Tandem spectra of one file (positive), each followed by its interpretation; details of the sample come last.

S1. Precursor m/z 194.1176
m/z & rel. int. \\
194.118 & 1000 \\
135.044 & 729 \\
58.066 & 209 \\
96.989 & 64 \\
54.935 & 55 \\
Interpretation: C11H16NO2+; most likely C11H15NO2 as [M+H]+. No structure assigned. Elutes at 203 s.
Annotated peaks: 58.066 C3H8N+; 135.044 C8H7O2+ loss of C3H9N; 194.118 C11H16NO2+ (precursor)
Ranked candidates for C11H15NO2 [M+H]+: 1,3-Benzodioxolylbutanamine, CCC(N)Cc1ccc2c(c1)OCO2 12%; CNC(C)Cc1cccc(C(=O)O)c1 (in silico) 6%; 3-[[ethyl(methyl)amino]methyl]benzoic acid, CCN(C)Cc1cccc(C(=O)O)c1 5%; none of these 77%

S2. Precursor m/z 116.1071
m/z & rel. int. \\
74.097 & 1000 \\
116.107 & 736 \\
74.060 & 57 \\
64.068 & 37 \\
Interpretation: Ion formula C6H14NO+; adduct and structure open. Likely class: Carboxylic acids and derivatives. Elutes at 280 s.
Annotated peaks: 74.060 C3H8NO+ loss of C3H6; 74.097 C4H12N+ loss of C2H2O; 116.107 C6H14NO+ (precursor)

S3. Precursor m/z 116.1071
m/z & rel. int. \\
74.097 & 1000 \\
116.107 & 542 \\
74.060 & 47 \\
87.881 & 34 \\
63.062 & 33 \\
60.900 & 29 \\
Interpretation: Ion formula C6H14NO+; adduct and structure open. Likely class: Carboxylic acids and derivatives. Elutes at 310 s.
Annotated peaks: 74.060 C3H8NO+ loss of C3H6; 74.097 C4H12N+ loss of C2H2O; 116.107 C6H14NO+ (precursor)

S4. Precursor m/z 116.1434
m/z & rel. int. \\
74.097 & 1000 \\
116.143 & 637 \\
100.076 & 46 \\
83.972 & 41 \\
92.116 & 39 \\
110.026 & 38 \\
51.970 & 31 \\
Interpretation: C7H18N+; most likely C7H17N as [M+H]+. No structure assigned. Likely class: Organonitrogen compounds. Elutes at 313 s.
Annotated peaks: 74.097 C4H12N+ loss of C3H6; 116.143 C7H18N+ (precursor)
Ranked candidates for C7H17N [M+H]+: Tuaminoheptane, CCCCCC(C)N 41%; CCCN(CC)CC 8%; Heptylamine, CCCCCCCN 5%; none of these 46%

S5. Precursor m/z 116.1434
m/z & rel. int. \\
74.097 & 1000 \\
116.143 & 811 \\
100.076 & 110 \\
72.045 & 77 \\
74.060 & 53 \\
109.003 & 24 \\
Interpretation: C7H18N+; most likely C7H17N as [M+H]+. No structure assigned. Likely class: Organonitrogen compounds. Elutes at 344 s.
Annotated peaks: 74.097 C4H12N+ loss of C3H6; 116.143 C7H18N+ (precursor)

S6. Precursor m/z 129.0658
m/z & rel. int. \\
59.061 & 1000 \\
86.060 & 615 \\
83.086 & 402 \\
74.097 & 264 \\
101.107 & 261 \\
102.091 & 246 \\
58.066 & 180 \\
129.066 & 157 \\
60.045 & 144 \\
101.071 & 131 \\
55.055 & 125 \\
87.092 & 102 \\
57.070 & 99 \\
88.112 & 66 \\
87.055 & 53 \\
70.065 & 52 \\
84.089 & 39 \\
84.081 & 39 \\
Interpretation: Ion formula C5H9N2O2+; adduct and structure open. Elutes at 349 s.
Annotated peaks: 55.055 C4H7+ loss of CH2N2O2; 57.070 C4H9+ loss of CN2O2; 58.066 C3H8N+ loss of C2HNO2; 59.061 C2H7N2+ loss of C3H2O2; 60.045 C2H6NO+ loss of C3H3NO; 70.065 C4H8N+ loss of CHNO2; 86.060 C4H8NO+ loss of HNCO; 87.055 C3H7N2O+ loss of C2H2O; 101.071 C4H9N2O+ loss of CO; 129.066 C5H9N2O2+ (precursor)

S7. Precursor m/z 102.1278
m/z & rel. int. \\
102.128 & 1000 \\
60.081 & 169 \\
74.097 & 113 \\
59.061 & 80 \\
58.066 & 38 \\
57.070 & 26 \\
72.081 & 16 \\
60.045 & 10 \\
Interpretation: Ion formula C6H16N+; adduct and structure open. Likely class: Organonitrogen compounds. Elutes at 349 s.
Annotated peaks: 57.070 C4H9+ loss of C2H7N; 58.066 C3H8N+ loss of C3H8; 60.081 C3H10N+ loss of C3H6; 72.081 C4H10N+ loss of C2H6; 74.097 C4H12N+ loss of C2H4; 102.128 C6H16N+ (precursor)

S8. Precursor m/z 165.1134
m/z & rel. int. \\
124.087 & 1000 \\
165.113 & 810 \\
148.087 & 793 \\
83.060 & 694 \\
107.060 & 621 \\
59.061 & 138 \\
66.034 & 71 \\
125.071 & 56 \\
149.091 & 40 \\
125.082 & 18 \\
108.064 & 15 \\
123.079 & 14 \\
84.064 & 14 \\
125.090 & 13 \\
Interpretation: Ion formula C8H13N4+; adduct and structure open. Elutes at 351 s.
Annotated peaks: 59.061 C2H7N2+; 66.034 C4H4N+ loss of C4H9N3; 83.060 C4H7N2+ loss of C4H6N2; 107.060 C6H7N2+ loss of C2H6N2; 124.087 C6H10N3+ loss of C2H3N; 148.087 C8H10N3+ loss of NH3; 165.113 C8H13N4+ (precursor)

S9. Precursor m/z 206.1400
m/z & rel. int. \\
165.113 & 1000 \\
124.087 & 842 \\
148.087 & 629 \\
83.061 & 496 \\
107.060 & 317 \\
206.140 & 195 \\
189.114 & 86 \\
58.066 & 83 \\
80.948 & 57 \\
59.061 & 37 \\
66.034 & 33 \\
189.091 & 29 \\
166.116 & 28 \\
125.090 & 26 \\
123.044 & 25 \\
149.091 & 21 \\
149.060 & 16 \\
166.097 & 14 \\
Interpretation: Ion formula C10H16N5+; adduct and structure open. Elutes at 351 s.
Annotated peaks: 58.066 C3H8N+; 83.061 C4H7N2+; 107.060 C6H7N2+ loss of C4H9N3; 124.087 C6H10N3+ loss of C4H6N2; 148.087 C8H10N3+ loss of C2H6N2; 165.113 C8H13N4+ loss of C2H3N; 189.114 C10H13N4+ loss of NH3; 206.140 C10H16N5+ (precursor)

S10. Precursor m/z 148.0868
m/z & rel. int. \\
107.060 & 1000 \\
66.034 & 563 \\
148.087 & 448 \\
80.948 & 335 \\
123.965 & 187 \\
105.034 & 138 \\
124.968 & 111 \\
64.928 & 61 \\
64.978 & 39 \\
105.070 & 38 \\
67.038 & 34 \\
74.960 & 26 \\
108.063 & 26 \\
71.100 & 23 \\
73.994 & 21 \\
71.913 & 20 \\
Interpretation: Ion formula C8H10N3+; adduct and structure open. Elutes at 352 s.
Annotated peaks: 66.034 C4H4N+ loss of C4H6N2; 107.060 C6H7N2+ loss of C2H3N; 148.087 C8H10N3+ (precursor)

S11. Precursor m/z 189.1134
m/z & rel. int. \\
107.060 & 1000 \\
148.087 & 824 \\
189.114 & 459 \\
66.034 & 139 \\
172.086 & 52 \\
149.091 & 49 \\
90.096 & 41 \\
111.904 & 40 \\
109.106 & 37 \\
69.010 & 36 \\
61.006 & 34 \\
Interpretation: Ion formula C10H13N4+; adduct and structure open. Elutes at 352 s.
Annotated peaks: 66.034 C4H4N+; 107.060 C6H7N2+ loss of C4H6N2; 148.087 C8H10N3+ loss of C2H3N; 172.086 C10H10N3+ loss of NH3; 189.114 C10H13N4+ (precursor)

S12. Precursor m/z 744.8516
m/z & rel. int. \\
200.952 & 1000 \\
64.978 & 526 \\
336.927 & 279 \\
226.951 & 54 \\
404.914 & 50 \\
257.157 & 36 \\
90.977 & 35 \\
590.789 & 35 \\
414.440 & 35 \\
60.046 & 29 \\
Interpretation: Unknown. Elutes at 352 s.

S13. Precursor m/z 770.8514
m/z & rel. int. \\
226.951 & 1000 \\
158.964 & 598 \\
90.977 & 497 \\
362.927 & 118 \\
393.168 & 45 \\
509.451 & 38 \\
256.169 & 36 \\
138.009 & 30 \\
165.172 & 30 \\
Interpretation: No confident match or formula. Elutes at 354 s.

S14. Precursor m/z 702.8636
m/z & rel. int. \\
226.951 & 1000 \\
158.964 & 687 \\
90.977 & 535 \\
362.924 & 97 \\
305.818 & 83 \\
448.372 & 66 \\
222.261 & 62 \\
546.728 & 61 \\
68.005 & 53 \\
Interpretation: Unknown. Elutes at 358 s.

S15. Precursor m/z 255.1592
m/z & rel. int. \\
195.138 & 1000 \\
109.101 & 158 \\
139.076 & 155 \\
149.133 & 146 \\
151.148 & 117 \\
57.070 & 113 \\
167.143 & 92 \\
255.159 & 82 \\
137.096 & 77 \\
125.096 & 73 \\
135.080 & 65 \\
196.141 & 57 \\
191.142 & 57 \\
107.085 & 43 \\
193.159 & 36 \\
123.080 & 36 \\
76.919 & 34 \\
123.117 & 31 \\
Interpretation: C14H23O4+; most likely C14H22O4 as [M+H]+. No structure assigned. Elutes at 620 s.
Annotated peaks: 57.070 C4H9+; 107.085 C8H11+; 109.101 C8H13+; 125.096 C8H13O+; 135.080 C9H11O+; 137.096 C9H13O+; 139.076 C8H11O2+; 149.133 C11H17+; 151.148 C11H19+; 167.143 C11H19O+ loss of C3H4O3; 191.142 C13H19O+ loss of CH2O2 + H2O; 195.138 C12H19O2+ loss of C2H4O2; 255.159 C14H23O4+ (precursor)

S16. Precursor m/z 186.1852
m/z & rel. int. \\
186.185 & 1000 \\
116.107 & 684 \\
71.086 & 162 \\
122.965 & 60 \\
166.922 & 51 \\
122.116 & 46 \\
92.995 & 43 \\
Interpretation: C11H24NO+; most likely C11H23NO as [M+H]+. No structure assigned. Elutes at 628 s.
Annotated peaks: 71.086 C5H11+; 116.107 C6H14NO+ loss of C5H10; 186.185 C11H24NO+ (precursor)
Ranked candidates for C11H23NO [M+H]+: CCC(C)CNC(=O)C(C)C(C)C (in silico) 12%; N-[(2S)-2-methylbutyl]hexanamide, CCCCCC(=O)NCC(C)CC 8%; 3-methyl-N-(2-methylbutyl)pentanamide, CCC(C)CNC(=O)CC(C)CC 8%; N-pentylhexanamide, CCCCCNC(=O)CCCCC 7%; none of these 65%

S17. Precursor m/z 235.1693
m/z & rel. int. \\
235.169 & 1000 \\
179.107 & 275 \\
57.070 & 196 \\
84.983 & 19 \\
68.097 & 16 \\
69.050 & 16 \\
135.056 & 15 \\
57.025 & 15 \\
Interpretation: C15H23O2+; most likely C15H22O2 as [M+H]+. No structure assigned. Elutes at 633 s.
Annotated peaks: 57.070 C4H9+; 179.107 C11H15O2+ loss of C4H8; 235.169 C15H23O2+ (precursor)
Ranked candidates for C15H22O2 [M+H]+: 3,5-Ditert-butyl-4-hydroxybenzaldehyde, CC(C)(C)c1cc(C=O)cc(C(C)(C)C)c1O 47%; 3,5-Di-tert-butylsalicylaldehyde, CC(C)(C)c1cc(C=O)c(O)c(C(C)(C)C)c1 6%; none of these 47%

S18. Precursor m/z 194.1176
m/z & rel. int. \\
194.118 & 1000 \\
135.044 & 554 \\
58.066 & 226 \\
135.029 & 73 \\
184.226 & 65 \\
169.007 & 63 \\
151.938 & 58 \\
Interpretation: Ion formula C11H16NO2+; adduct and structure open. Elutes at 684 s.
Annotated peaks: 58.066 C3H8N+; 135.044 C8H7O2+ loss of C3H9N; 194.118 C11H16NO2+ (precursor)
Ranked candidates for C11H16NO2 [M]+: (4-carboxyphenyl)methyl-trimethylazanium, C[N+](C)(C)Cc1ccc(C(=O)O)cc1 29%; none of these 71%

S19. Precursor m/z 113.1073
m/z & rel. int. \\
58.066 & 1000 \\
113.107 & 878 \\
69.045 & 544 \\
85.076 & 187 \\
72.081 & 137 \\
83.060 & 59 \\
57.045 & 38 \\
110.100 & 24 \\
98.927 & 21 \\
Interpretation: C6H13N2+; most likely C6H12N2 as [M+H]+. No structure assigned. Likely class: Organonitrogen compounds. Elutes at 826 s.
Annotated peaks: 58.066 C3H8N+ loss of C3H5N; 69.045 C3H5N2+ loss of C3H8; 72.081 C4H10N+ loss of C2H3N; 83.060 C4H7N2+ loss of C2H6; 85.076 C4H9N2+ loss of C2H4; 113.107 C6H13N2+ (precursor)
Ranked candidates for C6H13N2 [M]+: cyanomethyl-ethyl-dimethylazanium, CC[N+](C)(C)CC#N 15%; none of these 85%

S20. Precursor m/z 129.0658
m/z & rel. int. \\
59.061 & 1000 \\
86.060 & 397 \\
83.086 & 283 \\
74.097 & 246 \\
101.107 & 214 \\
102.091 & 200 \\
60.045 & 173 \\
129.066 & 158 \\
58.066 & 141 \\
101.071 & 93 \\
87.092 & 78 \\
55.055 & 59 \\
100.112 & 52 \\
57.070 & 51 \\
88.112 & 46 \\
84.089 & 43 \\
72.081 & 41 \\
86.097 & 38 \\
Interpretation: Ion formula C5H9N2O2+; adduct and structure open. Elutes at 828 s.
Annotated peaks: 55.055 C4H7+ loss of CH2N2O2; 57.070 C4H9+ loss of CN2O2; 58.066 C3H8N+ loss of C2HNO2; 59.061 C2H7N2+ loss of C3H2O2; 60.045 C2H6NO+ loss of C3H3NO; 86.060 C4H8NO+ loss of HNCO; 101.071 C4H9N2O+ loss of CO; 129.066 C5H9N2O2+ (precursor)

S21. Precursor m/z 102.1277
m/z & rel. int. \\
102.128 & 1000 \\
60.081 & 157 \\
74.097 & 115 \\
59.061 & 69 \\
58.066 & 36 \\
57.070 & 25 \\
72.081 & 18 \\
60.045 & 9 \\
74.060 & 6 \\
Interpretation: Ion formula C6H16N+; adduct and structure open. Likely class: Organonitrogen compounds. Elutes at 828 s.
Annotated peaks: 57.070 C4H9+ loss of C2H7N; 58.066 C3H8N+ loss of C3H8; 60.081 C3H10N+ loss of C3H6; 72.081 C4H10N+ loss of C2H6; 74.097 C4H12N+ loss of C2H4; 102.128 C6H16N+ (precursor)

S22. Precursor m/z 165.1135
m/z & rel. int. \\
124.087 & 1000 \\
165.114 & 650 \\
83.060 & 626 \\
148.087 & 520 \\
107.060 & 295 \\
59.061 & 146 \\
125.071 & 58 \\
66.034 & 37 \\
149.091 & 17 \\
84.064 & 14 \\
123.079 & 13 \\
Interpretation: Ion formula C8H13N4+; adduct and structure open. Elutes at 830 s.
Annotated peaks: 59.061 C2H7N2+; 83.060 C4H7N2+ loss of C4H6N2; 107.060 C6H7N2+ loss of C2H6N2; 124.087 C6H10N3+ loss of C2H3N; 148.087 C8H10N3+ loss of NH3; 165.114 C8H13N4+ (precursor)

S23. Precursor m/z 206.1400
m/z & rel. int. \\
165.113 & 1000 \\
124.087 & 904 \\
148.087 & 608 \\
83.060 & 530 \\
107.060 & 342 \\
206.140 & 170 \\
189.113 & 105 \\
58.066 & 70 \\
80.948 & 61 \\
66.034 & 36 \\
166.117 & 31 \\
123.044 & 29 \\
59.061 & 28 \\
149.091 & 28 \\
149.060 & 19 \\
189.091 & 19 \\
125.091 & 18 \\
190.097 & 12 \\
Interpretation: Ion formula C10H16N5+; adduct and structure open. Elutes at 831 s.
Annotated peaks: 58.066 C3H8N+; 83.060 C4H7N2+; 107.060 C6H7N2+ loss of C4H9N3; 124.087 C6H10N3+ loss of C4H6N2; 148.087 C8H10N3+ loss of C2H6N2; 165.113 C8H13N4+ loss of C2H3N; 189.113 C10H13N4+ loss of NH3; 206.140 C10H16N5+ (precursor)

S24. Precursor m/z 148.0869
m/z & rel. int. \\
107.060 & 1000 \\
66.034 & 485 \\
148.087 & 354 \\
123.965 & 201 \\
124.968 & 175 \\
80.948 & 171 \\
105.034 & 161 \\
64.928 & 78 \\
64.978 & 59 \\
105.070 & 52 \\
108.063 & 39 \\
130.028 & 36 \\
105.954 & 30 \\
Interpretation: Ion formula C8H10N3+; adduct and structure open. Elutes at 832 s.
Annotated peaks: 66.034 C4H4N+ loss of C4H6N2; 107.060 C6H7N2+ loss of C2H3N; 148.087 C8H10N3+ (precursor)

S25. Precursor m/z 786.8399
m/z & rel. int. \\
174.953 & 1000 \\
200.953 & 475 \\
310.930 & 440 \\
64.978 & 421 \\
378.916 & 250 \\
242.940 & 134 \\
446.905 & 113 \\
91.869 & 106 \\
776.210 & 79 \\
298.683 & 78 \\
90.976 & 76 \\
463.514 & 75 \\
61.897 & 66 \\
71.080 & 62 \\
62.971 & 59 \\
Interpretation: Not annotated. Elutes at 832 s.

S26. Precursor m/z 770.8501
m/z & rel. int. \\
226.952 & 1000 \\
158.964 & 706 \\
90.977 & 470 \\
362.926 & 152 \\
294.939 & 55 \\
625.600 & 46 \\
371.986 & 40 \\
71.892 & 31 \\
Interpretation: No confident match or formula. Elutes at 833 s.

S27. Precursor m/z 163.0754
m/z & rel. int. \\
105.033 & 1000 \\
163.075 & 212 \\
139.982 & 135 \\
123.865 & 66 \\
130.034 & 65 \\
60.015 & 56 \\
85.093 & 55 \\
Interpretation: C10H11O2+; most likely C10H10O2 as [M+H]+. No structure assigned. Elutes at 914 s.
Annotated peaks: 105.033 C7H5O+ loss of C3H6O; 163.075 C10H11O2+ (precursor)
Ranked candidates for C10H10O2 [M+H]+: Allyl benzoate, C=CCOC(=O)c1ccccc1 31%; Benzoylacetone, CC(=O)CC(=O)c1ccccc1 12%; 1-hexa-1,3,5-triynoxybutan-2-ol, C#CC#CC#COCC(O)CC 12%; none of these 45%

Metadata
Instrument: Q Exactive
This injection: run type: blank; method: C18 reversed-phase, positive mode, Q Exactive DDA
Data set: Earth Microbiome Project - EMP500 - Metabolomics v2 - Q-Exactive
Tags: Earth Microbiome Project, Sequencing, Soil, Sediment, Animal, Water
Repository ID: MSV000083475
